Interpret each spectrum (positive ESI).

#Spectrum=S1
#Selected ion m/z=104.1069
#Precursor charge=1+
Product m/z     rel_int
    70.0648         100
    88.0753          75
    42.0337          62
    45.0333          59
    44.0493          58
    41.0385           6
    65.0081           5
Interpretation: Ion formula C5H14NO+; adduct and structure open. Class: Organonitrogen compounds. (p = 0.99). RT 367 s. Energy setting: 35.
Possible structures for C5H14NO [M]+ (probability): 44% Choline, C[N+](C)(C)CCO | 56% something else
Peak assignments: 41.0385 C3H5+ | 42.0337 C2H4N+ | 44.0493 C2H6N+ | 45.0333 C2H5O+ | 70.0648 C4H8N+ | 88.0753 C4H10NO+

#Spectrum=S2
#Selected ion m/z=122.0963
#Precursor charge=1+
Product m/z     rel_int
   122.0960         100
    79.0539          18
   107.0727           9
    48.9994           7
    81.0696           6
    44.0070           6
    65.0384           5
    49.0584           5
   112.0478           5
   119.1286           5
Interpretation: Ion formula C8H12N+; adduct and structure open. (p = 1.00). RT 367 s. Energy setting: 35.
Peak assignments: 65.0384 C5H5+ | 79.0539 C6H7+ | 81.0696 C6H9+ | 107.0727 C7H9N+• | 122.0960 precursor

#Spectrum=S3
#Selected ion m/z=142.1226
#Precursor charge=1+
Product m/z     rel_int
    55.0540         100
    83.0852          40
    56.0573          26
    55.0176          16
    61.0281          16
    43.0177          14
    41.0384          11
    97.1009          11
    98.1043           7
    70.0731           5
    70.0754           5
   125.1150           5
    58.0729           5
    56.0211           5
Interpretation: Ion formula C8H16NO+; adduct and structure open. (p = 1.00). RT 367 s. Energy setting: 35.
Peak assignments: 41.0384 C3H5+ | 43.0177 C2H3O+ | 55.0176 C3H3O+ | 55.0540 C4H7+ | 83.0852 C6H11+ | 97.1009 C7H13+

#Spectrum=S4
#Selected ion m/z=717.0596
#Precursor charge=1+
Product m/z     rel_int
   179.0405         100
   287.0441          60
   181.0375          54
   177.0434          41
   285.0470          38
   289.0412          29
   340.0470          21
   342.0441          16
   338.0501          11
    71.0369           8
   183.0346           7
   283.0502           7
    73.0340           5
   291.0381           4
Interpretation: No confident match or formula. RT 367 s. Energy setting: 35.

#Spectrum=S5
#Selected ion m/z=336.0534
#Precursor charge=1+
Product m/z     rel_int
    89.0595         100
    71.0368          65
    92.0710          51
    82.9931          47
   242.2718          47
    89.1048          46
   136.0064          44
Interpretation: No annotation. RT 368 s. Energy setting: 35.

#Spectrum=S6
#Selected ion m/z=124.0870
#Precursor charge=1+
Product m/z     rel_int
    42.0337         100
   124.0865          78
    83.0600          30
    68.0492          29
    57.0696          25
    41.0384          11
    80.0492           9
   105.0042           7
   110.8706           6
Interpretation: Ion formula C6H10N3+; adduct and structure open. (p = 0.98). RT 368 s. Energy setting: 35.
Peak assignments: 41.0384 C3H5+ | 42.0337 C2H4N+ | 57.0696 C4H9+ | 68.0492 C4H6N+ | 80.0492 C5H6N+ | 83.0600 C4H7N2+ | 124.0865 precursor

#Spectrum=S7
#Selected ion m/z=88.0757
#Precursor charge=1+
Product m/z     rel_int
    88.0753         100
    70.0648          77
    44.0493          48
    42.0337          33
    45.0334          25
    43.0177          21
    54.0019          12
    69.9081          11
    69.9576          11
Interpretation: Ion formula C4H10NO+; adduct and structure open. (p = 1.00). RT 369 s. Energy setting: 35.
Peak assignments: 42.0337 C2H4N+ | 43.0177 C2H3O+ | 44.0493 C2H6N+ | 45.0334 C2H5O+ | 70.0648 C4H8N+ | 88.0753 precursor

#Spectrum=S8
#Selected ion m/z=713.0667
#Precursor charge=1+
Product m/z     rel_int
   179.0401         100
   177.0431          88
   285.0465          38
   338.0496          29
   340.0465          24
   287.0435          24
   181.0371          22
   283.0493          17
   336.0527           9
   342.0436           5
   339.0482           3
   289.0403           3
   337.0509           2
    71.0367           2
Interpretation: No confident match or formula. RT 369 s. Energy setting: 35.

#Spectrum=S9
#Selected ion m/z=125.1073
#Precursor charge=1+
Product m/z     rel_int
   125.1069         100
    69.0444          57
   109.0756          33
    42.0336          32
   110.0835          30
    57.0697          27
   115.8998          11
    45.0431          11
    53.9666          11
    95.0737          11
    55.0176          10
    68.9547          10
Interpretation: Ion formula C7H13N2+; adduct and structure open. Class: Azoles. (p = 1.00). RT 370 s. Energy setting: 35.
Peak assignments: 42.0336 C2H4N+ | 57.0697 C4H9+ | 69.0444 C3H5N2+ | 109.0756 C6H9N2+ | 125.1069 precursor

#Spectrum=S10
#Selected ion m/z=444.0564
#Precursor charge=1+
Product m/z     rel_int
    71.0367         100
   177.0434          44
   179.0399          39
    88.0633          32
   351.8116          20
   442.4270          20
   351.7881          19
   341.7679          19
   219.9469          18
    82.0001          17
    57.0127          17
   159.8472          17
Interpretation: Unassigned. RT 371 s. Energy setting: 35.

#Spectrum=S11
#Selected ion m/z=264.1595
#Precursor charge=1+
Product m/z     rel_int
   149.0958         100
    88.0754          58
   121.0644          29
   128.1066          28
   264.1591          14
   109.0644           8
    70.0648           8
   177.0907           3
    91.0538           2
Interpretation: Ion formula C15H22NO3+; adduct and structure open. Class: Organooxygen compounds. (p = 1.00). RT 371 s. Energy setting: 35.
Peak assignments: 70.0648 C4H8N+ | 88.0754 C4H10NO+ | 109.0644 C7H9O+ | 121.0644 C8H9O+ | 128.1066 C7H14NO+ | 149.0958 C10H13O+ | 264.1591 precursor

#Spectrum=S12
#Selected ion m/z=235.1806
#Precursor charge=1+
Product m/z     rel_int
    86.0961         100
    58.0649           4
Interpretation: Likely formula C14H22N2O ([M+H]+, ion C14H23N2O+). (p = 0.99). RT 371 s. Energy setting: 35.
Peak assignments: 58.0649 C3H8N+ | 86.0961 C5H12N+

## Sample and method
Organism: Homo sapiens
Mass spectrometer: Thermo Orbitrap Fusion Lumos Tribrid
Sample: clinical group: leukemia, short-term responder to CD19 CAR T therapy; method: HILIC positive; treatment: CD19 CAR T cell therapy; time: day 28 after CAR T infusion; material: bone marrow serum; sample source: Bone marrow serum
Dataset: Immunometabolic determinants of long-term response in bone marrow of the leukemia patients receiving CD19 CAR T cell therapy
